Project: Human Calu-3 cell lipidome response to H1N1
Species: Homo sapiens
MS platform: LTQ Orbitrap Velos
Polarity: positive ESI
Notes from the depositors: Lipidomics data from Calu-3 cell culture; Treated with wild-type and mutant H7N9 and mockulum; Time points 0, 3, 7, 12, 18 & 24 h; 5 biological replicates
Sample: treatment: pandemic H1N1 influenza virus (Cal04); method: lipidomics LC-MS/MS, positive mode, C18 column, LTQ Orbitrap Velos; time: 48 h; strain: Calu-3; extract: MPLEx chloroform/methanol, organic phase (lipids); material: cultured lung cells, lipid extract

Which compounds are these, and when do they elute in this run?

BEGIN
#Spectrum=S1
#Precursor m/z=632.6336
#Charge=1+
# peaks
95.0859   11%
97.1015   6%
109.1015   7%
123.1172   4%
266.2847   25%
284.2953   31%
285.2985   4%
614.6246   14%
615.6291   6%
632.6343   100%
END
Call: Ion formula C42H82NO2+; adduct and structure open. Retention 3802 s.

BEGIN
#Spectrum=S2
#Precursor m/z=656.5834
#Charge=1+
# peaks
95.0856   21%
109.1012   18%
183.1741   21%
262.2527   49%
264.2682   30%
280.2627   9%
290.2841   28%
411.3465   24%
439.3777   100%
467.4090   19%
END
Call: Ion formula C39H78NO6+; adduct and structure open. Likely class: Glycerolipids. Retention 3793 s.

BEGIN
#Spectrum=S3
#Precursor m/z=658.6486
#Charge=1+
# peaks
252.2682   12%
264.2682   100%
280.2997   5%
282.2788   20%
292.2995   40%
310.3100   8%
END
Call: Level 3: Cer 44:2;O2 | C44H85NO3 | [M+H-H2O]+. Retention 3871 s.

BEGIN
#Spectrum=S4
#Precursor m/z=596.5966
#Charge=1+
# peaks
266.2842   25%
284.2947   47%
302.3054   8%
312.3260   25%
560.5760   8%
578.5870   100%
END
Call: Lipid Cer 38:0;O2 (C38H77NO3, [M+H]+), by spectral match. Only the total of carbons and double bonds is known. Retention 3666 s.

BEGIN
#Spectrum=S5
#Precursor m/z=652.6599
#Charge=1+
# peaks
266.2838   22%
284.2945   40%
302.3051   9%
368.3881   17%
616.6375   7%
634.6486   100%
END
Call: Ion C42H86NO3+, likely [M+H]+ of C42H85NO3; structure open. Retention 3773 s.

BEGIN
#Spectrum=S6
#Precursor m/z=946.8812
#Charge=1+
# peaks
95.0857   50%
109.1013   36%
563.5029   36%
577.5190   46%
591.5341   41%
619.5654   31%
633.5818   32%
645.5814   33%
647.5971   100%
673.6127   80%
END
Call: Level 3: TG 57:2 | C60H112O6 | [M+NH4]+. Sum composition; the individual chains are not resolved. Retention 4340 s.

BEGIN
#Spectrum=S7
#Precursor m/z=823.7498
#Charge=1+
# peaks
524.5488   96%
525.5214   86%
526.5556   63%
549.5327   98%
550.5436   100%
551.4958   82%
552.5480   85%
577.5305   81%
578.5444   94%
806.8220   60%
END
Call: Ion formula C50H99N2O6+; adduct and structure open. Another ion of the same compound would help confirm this. Retention 4153 s.

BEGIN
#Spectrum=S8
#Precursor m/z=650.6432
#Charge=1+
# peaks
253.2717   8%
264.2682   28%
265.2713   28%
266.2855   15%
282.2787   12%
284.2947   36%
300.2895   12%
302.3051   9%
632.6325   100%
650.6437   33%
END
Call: Ion formula C42H84NO3+; adduct and structure open. Likely class: Sphingolipids. Retention 3818 s.

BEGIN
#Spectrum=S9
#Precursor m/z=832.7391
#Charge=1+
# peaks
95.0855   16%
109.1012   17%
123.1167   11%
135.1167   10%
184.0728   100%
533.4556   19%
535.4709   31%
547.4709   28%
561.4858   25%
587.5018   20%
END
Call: triacylglycerol; TG 49:3; C52H94O6; [M+NH4]+. Retention 4119 s.

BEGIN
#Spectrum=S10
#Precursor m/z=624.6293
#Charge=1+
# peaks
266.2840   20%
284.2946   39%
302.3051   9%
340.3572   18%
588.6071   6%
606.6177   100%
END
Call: Lipid Cer 40:0;O2 (C40H81NO3, [M+H]+), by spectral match. Retention 3800 s.

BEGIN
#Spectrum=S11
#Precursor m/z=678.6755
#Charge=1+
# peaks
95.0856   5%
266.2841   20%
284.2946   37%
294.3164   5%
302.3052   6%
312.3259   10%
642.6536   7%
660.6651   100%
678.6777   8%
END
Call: Ion C44H88NO3+, likely [M+H]+ of C44H87NO3; structure open. Likely class: Sphingolipids. Retention 3915 s.

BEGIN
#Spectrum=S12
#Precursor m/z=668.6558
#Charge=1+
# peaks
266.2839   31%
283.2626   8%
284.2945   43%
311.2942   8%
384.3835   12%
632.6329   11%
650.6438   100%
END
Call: Ion C42H86NO4+, likely [M+H]+ of C42H85NO4; structure open. Retention 3739 s.

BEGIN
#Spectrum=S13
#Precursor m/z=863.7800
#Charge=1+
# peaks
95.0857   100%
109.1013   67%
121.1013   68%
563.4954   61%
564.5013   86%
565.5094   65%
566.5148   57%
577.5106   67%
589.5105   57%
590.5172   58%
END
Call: Formula only (level 4): C53H99NO6, [M+NH4]+. Retention 4184 s.

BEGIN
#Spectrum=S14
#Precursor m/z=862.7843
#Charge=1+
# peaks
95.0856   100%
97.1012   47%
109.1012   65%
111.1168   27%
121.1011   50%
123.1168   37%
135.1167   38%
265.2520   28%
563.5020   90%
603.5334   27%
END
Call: [M+NH4]+ of TG 51:2, C54H100O6 (rule-based lipid annotation). Retention 4209 s.

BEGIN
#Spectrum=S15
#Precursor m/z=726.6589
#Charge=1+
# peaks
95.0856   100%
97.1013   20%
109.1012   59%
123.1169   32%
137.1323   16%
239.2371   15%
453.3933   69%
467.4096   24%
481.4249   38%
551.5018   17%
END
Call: Lipid: TG 41:0 (C44H84O6, [M+NH4]+). Retention 4035 s.

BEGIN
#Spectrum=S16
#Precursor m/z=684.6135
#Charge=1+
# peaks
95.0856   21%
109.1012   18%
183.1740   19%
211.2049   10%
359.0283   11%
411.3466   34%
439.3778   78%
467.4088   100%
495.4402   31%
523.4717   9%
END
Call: Level 3: TG 38:0 | C41H78O6 | [M+NH4]+. Only the total of carbons and double bonds is known. Retention 3903 s.

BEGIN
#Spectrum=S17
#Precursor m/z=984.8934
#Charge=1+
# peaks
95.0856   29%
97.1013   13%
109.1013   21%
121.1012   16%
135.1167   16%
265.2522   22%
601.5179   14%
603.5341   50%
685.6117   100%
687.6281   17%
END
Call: Level 3: TG 60:4 | C63H114O6 | [M+NH4]+. Retention 4325 s.

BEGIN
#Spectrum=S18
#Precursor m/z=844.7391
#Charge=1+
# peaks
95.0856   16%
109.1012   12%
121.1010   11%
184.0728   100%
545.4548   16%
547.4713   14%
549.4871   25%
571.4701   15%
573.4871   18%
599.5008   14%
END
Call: triacylglycerol; TG 50:4; C53H94O6; [M+NH4]+. Retention 4114 s.

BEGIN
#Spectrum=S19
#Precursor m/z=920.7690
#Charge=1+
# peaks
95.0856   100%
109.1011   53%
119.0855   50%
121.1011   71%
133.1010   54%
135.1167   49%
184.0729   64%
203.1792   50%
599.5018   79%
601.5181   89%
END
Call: Lipid: TG 56:8 (C59H98O6, [M+NH4]+). Retention 4110 s.

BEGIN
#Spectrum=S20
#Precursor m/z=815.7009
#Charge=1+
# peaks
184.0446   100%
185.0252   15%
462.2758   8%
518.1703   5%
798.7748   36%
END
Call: Ion formula C47H96N2O6P+; adduct and structure open. Retention 3959 s.

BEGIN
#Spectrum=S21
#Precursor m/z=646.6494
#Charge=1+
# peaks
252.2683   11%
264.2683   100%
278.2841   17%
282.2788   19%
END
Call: ceramide; Cer 18:1;O2/25:0; C43H85NO3; [M+H-H2O]+. Retention 3933 s.

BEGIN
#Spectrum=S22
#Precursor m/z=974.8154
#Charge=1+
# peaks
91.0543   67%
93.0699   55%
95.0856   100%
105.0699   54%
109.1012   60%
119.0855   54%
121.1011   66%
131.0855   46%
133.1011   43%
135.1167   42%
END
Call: Tentative composition C63H108NO6+. Retention 4183 s.
